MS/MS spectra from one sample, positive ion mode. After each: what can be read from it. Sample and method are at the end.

{"title": 1, "parentMz": 305.2689, "chargeState": "1+", "MZ": [83.086,85.101,87.044,89.060,97.101,131.107,147.102,229.216], "intensity": [0.08,0.35,0.08,1.00,0.03,0.06,0.03,0.02], "ion": ["C6H11+","C6H13+","C4H7O2+","","","C7H15O2+ (C10H22O2 lost)","",""]}
ID: Ion C17H37O4+, likely [M+H]+ of C17H36O4; structure open. Eluted at 10.7 min.
Structure candidates for C17H36O4 [M+H]+, most likely first: CCCCCCCCCCOCCOCCOCC(C)O (in silico): 17%; CCCCCCCCCCOCCOCCOCCCO (in silico): 3%; none of these: 80%

{"title": 2, "parentMz": 377.2691, "chargeState": "1+", "MZ": [129.018,135.117,153.128,163.112,191.107,203.143,231.159,261.185,345.243,377.266], "intensity": [0.25,0.49,0.38,0.17,0.73,0.19,0.52,0.57,1.00,0.46], "ion": ["C5H5O4+","C10H15+","C10H17O+","C11H15O+","C12H15O2+ (C11H22O2 lost)","C14H19O+ (C9H18O3 lost)","C12H23O4+ (C11H14 lost)","C17H25O2+ (C6H12O2 lost)","C22H33O3+ (CH4O lost)","precursor"]}
ID: Ion formula C23H37O4+; adduct and structure open. Eluted at 11.4 min.

{"title": 3, "parentMz": 570.4582, "chargeState": "1+", "MZ": [87.044,89.060,133.086,177.112,221.138,283.175,327.202,371.228], "intensity": [0.05,1.00,0.66,0.19,0.03,0.03,0.02,0.28], "ion": ["C4H7O2+","C4H9O2+","C6H13O3+","C8H17O4+","","","","C16H35O9+ (C13H29N lost)"]}
ID: Ion C29H64NO9+, likely [M+NH4]+ of C29H60O9; structure open. Eluted at 11.1 min.
Structure candidates for C29H60O9 [M+NH4]+, most likely first: CCCCCCCCCCCC(C)OCCOCCOCCOCCOCCOCCOCCOCCO: 26%; CCCCCCCCCCCCCOCCOCCOCCOCCOCCOCCOCCOCCO: 14%; CCCCCCCCCCC(CC)OCCOCCOCCOCCOCCOCCOCCOCCO (in silico): 4%; CCCCCCC(CCCCCC)OCCOCCOCCOCCOCCOCCOCCOCCO (in silico): 3%; none of these: 53%

{"title": 4, "parentMz": 468.3901, "chargeState": "1+", "MZ": [83.086,85.101,87.044,89.060,131.107,133.086,177.112,229.217,273.243,451.363], "intensity": [0.06,0.47,0.08,1.00,0.15,0.06,0.06,0.24,0.07,0.07], "ion": ["C6H11+","C6H13+","C4H7O2+","","C7H15O2+","","","C14H29O2+","","C24H51O7+ (NH3 lost)"]}
ID: Ion C24H54NO7+, likely [M+NH4]+ of C24H50O7; structure open. Eluted at 10.8 min.

{"title": 5, "parentMz": 273.2064, "chargeState": "1+", "MZ": [77.006,83.086,85.101,97.101,111.044,111.117,115.075,129.055,143.070,161.081], "intensity": [0.56,0.50,0.21,0.46,0.90,0.19,0.55,0.28,1.00,0.80], "ion": ["","C6H11+ (C9H18O4 lost)","C6H13+ (C9H16O4 lost)","C7H13+ (C8H16O4 lost)","C6H7O2+ (C9H22O2 lost)","C8H15+ (C7H14O4 lost)","C6H11O2+ (C9H18O2 lost)","C6H9O3+ (C9H20O lost)","C7H11O3+ (C8H18O lost)","C7H13O4+ (C8H16 lost)"]}
ID: Ion C15H29O4+, likely [M+H]+ of C15H28O4; structure open. Eluted at 10.8 min.

{"title": 6, "parentMz": 285.2249, "chargeState": "1+", "MZ": [77.006,81.070,83.086,95.086,97.101,109.101,111.117,123.117,235.242,285.225], "intensity": [0.05,0.08,0.08,0.12,0.07,0.10,0.04,0.06,0.03,1.00], "ion": ["C2H5OS+","C6H9+","C6H11+","C7H11+ (C10H22OS lost)","C7H13+ (C10H20OS lost)","C8H13+ (C9H20OS lost)","C8H15+ (C9H18OS lost)","C9H15+ (C8H18OS lost)","C17H31+ (H2OS lost)","precursor"]}
ID: Ion C17H33OS+, likely [M+H]+ of C17H32OS; structure open. Eluted at 10.9 min.

{"title": 7, "parentMz": 370.2956, "chargeState": "1+", "MZ": [85.101,89.060,93.070,121.065,133.086,139.075,147.080,165.091,209.117,227.128], "intensity": [0.20,0.28,0.09,0.74,0.20,0.07,0.05,0.54,0.04,1.00], "ion": ["C6H13+","","C7H9+","C8H9O+","","C8H11O2+","C10H11O+","C10H13O2+","","C12H19O4+ (C9H21N lost)"]}
ID: Ion C21H40NO4+, likely [M+NH4]+ of C21H36O4; structure open. Class: Phenol ethers. Eluted at 10.8 min.
Structure candidates for C21H36O4 [M+NH4]+, most likely first: CCCCCCC(C)(C)c1ccc(OCCOCCOCCO)cc1: 29%; none of these: 71%

{"title": 8, "parentMz": 482.4058, "chargeState": "1+", "MZ": [85.101,89.060,131.107,133.086,141.164,177.112,229.217,273.243,283.176,465.380], "intensity": [0.62,1.00,0.08,0.34,0.09,0.08,0.11,0.15,0.15,0.14], "ion": ["C6H13+","","C7H15O2+","","C10H21+","","C14H29O2+","","C12H27O7+ (C13H29N lost)","C25H53O7+ (NH3 lost)"]}
ID: Ion C25H56NO7+, likely [M+NH4]+ of C25H52O7; structure open. Eluted at 11.0 min.
Structure candidates for C25H52O7 [M+NH4]+, most likely first: CCCCCCCCCCCCCOCCOCCOCCOCCOCCOCCO: 30%; CC(C)CCCCCCCCCCOCCOCCOCCOCCOCCOCCO: 9%; none of these: 61%

{"title": 9, "parentMz": 356.3163, "chargeState": "1+", "MZ": [95.086,97.101,109.101,127.112,175.148,177.164,193.159,212.201,228.196,311.241], "intensity": [0.43,0.21,0.44,0.48,0.54,0.26,0.31,1.00,0.77,0.94], "ion": ["C7H11+","C7H13+","C8H13+","C8H15O+","C13H19+ (C8H23NO3 lost)","C13H21+ (C8H21NO3 lost)","C13H21O+ (C8H21NO2 lost)","C13H26NO+ (C8H16O2 lost)","C13H26NO2+ (C8H16O lost)",""]}
ID: Ion formula C21H42NO3+; adduct and structure open. Eluted at 11.1 min.

{"title": 10, "parentMz": 287.2406, "chargeState": "1+", "MZ": [77.006,83.086,85.101,87.026,91.021,95.086,97.101,105.037,111.117,287.241], "intensity": [0.09,0.11,0.05,0.03,0.03,0.03,0.10,0.03,0.05,1.00], "ion": ["C2H5OS+","C6H11+","C6H13+","C4H7S+","C3H7OS+ (C14H28 lost)","C7H11+ (C10H24OS lost)","C7H13+ (C10H22OS lost)","C4H9OS+ (C13H26 lost)","C8H15+ (C9H20OS lost)","precursor"]}
ID: Ion C17H35OS+, likely [M+H]+ of C17H34OS; structure open. Eluted at 11.0 min.

{"title": 11, "parentMz": 526.4318, "chargeState": "1+", "MZ": [85.101,87.044,89.060,133.086,177.112,221.139,239.149,283.175,327.202], "intensity": [0.05,0.04,1.00,0.67,0.15,0.03,0.04,0.04,0.39], "ion": ["C6H13+","","","","","","","","C14H31O8+ (C13H29N lost)"]}
ID: Ion C27H60NO8+, likely [M+NH4]+ of C27H56O8; structure open. Class: Organooxygen compounds. Eluted at 11.1 min.
Structure candidates for C27H56O8 [M+NH4]+, most likely first: CCCCCCCCCCCCCOCCOCCOCCOCCOCCOCCOCCO: 19%; CCCCCCCCCCCC(C)OCCOCCOCCOCCOCCOCCOCCO (in silico): 10%; none of these: 71%

{"title": 12, "parentMz": 420.3324, "chargeState": "1+", "MZ": [89.060,101.060,111.044,129.055,145.122,147.065,155.070,163.133,173.081,285.206], "intensity": [0.34,0.79,0.89,1.00,0.28,0.83,0.29,0.44,0.43,0.43], "ion": ["","C5H9O2+","C6H7O2+","C6H9O3+","C8H17O2+","C6H11O4+","C8H11O3+","C8H19O3+","C8H13O4+",""]}
ID: Ion C22H46NO6+, likely [M+NH4]+ of C22H42O6; structure open. Eluted at 11.1 min.
Structure candidates for C22H42O6 [M+NH4]+, most likely first: CCCCCCCCOC(=O)CCCCC(=O)OCCOCCOCCCC (in silico): 13%; CCCCOCCOCCOC(=O)CCCCC(=O)OCC(CC)CCCC: 4%; none of these: 83%

{"title": 13, "parentMz": 347.3162, "chargeState": "1+", "MZ": [85.101,89.060,107.070,111.008,129.018,133.086,151.097,157.013,185.081,297.259], "intensity": [0.22,1.00,0.06,0.05,0.84,0.14,0.38,0.10,0.27,0.12], "ion": ["C6H13+","","C4H11O3+","","","","C6H15O4+ (C14H28 lost)","","",""]}
ID: Ion C20H43O4+, likely [M+H]+ of C20H42O4; structure open. Class: Organooxygen compounds. Eluted at 11.5 min.
Structure candidates for C20H42O4 [M+H]+, most likely first: 2-[2-(2-tetradecoxyethoxy)ethoxy]ethanol, CCCCCCCCCCCCCCOCCOCCOCCO: 47%; none of these: 53%

{"title": 14, "parentMz": 280.2639, "chargeState": "1+", "MZ": [81.070,83.086,95.086,97.101,109.101,123.117,133.101,245.227,263.237,280.263], "intensity": [0.87,0.45,1.00,0.37,0.75,0.34,0.37,0.73,0.72,0.66], "ion": ["C6H9+ (C12H25NO lost)","C6H11+ (C12H23NO lost)","C7H11+ (C11H23NO lost)","C7H13+ (C11H21NO lost)","C8H13+ (C10H21NO lost)","C9H15+ (C9H19NO lost)","C10H13+ (C8H21NO lost)","C18H29+ (H2O + NH3 lost)","C18H31O+ (NH3 lost)","precursor"]}
ID: Ion formula C18H34NO+; adduct and structure open. Eluted at 11.1 min.

{"title": 15, "parentMz": 163.0981, "chargeState": "1+", "MZ": [81.045,82.053,95.061,97.076,98.071,122.071,123.079,136.087,140.082,163.098], "intensity": [0.35,0.42,0.08,0.11,0.04,1.00,0.45,0.36,0.20,0.93], "ion": ["C4H5N2+ (C4H6N2 lost)","","C5H7N2+ (C3H4N2 lost)","C5H9N2+ (C3H2N2 lost)","","C6H8N3+ (C2H3N lost)","C6H9N3+•","C7H10N3+ (HCN lost)","","precursor"]}
ID: Ion formula C8H11N4+; adduct and structure open. Eluted at 11.3 min.

{"title": 16, "parentMz": 293.1750, "chargeState": "1+", "MZ": [101.060,129.055,149.042,163.058,177.073,191.089,191.106,233.154,243.211,261.149], "intensity": [0.89,1.00,0.03,0.05,0.04,0.04,0.17,0.83,0.03,0.90], "ion": ["C5H9O2+ (C12H16O2 lost)","C6H9O3+ (C11H16O lost)","","","","","C12H15O2+ (C5H10O2 lost)","C15H21O2+ (C2H4O2 lost)","","C16H21O3+ (CH4O lost)"]}
ID: Ion C17H25O4+, likely [M+H]+ of C17H24O4; structure open. Eluted at 10.7 min.
Structure candidates for C17H24O4 [M+H]+, most likely first: COC(=O)CCCC(=O)c1cc(C(C)C)c(OC)cc1C: 11%; methyl 5-(4-ethoxy-2,3,6-trimethylphenyl)-5-oxopentanoate, CCOc1cc(C)c(C(=O)CCCC(=O)OC)c(C)c1C: 6%; none of these: 83%

{"title": 17, "parentMz": 280.2638, "chargeState": "1+", "MZ": [81.070,83.086,95.086,97.101,109.101,121.101,133.101,245.227,263.237,280.263], "intensity": [1.00,0.53,0.99,0.37,0.68,0.36,0.37,0.75,0.65,0.47], "ion": ["C6H9+ (C12H25NO lost)","C6H11+ (C12H23NO lost)","C7H11+ (C11H23NO lost)","C7H13+ (C11H21NO lost)","C8H13+ (C10H21NO lost)","C9H13+ (C9H21NO lost)","C10H13+ (C8H21NO lost)","C18H29+ (H2O + NH3 lost)","C18H31O+ (NH3 lost)","precursor"]}
ID: Ion formula C18H34NO+; adduct and structure open. Class: Fatty Acyls. Eluted at 10.7 min.

{"title": 18, "parentMz": 363.3108, "chargeState": "1+", "MZ": [83.086,85.101,87.044,89.060,103.075,131.107,195.123,229.217,287.259,322.228], "intensity": [0.06,0.34,0.09,1.00,0.04,0.12,0.04,0.08,0.05,0.04], "ion": ["C6H11+","C6H13+","C4H7O2+","","","C7H15O2+","","C14H29O2+ (C6H14O3 lost)","C17H35O3+ (C3H8O2 lost)",""]}
ID: Ion C20H43O5+, likely [M+H]+ of C20H42O5; structure open. Eluted at 10.9 min.

{"title": 19, "parentMz": 377.3266, "chargeState": "1+", "MZ": [85.101,89.060,107.070,129.018,133.086,151.097,177.112,195.123,336.246,377.325], "intensity": [0.34,1.00,0.07,0.07,0.52,0.09,0.10,0.54,0.07,0.09], "ion": ["C6H13+","","C4H11O3+","","","C6H15O4+","","C8H19O5+ (C13H26 lost)","","precursor"]}
ID: Ion formula C21H45O5+; adduct and structure open. Class: Organooxygen compounds. Eluted at 11.0 min.

{"title": 20, "parentMz": 361.2224, "chargeState": "1+", "MZ": [111.008,129.018,139.003,140.006,157.013,158.017,185.081,259.154], "intensity": [0.05,1.00,0.10,0.03,0.19,0.06,0.43,0.02], "ion": ["C5H3O3+","C5H5O4+","","","C6H5O5+","","C9H13O4+ (C9H20O3 lost)",""]}
ID: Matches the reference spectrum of Tributyl citrate. Formula C18H32O7, ion [M+H]+, structure CCCCOC(=O)CC(O)(CC(=O)OCCCC)C(=O)OCCCC. (Organic acids and derivatives > Carboxylic acids and derivatives). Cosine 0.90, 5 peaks. Eluted at 10.7 min.

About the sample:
Source given for the study: environmental samples
MS platform: Q Exactive
Study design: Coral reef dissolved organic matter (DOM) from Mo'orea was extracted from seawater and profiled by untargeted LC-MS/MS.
Setting: coral reef, Mo'orea
Method: Q Exactive LC-MS/MS, PPL extract
Material: seawater DOM (PPL extract)
Title: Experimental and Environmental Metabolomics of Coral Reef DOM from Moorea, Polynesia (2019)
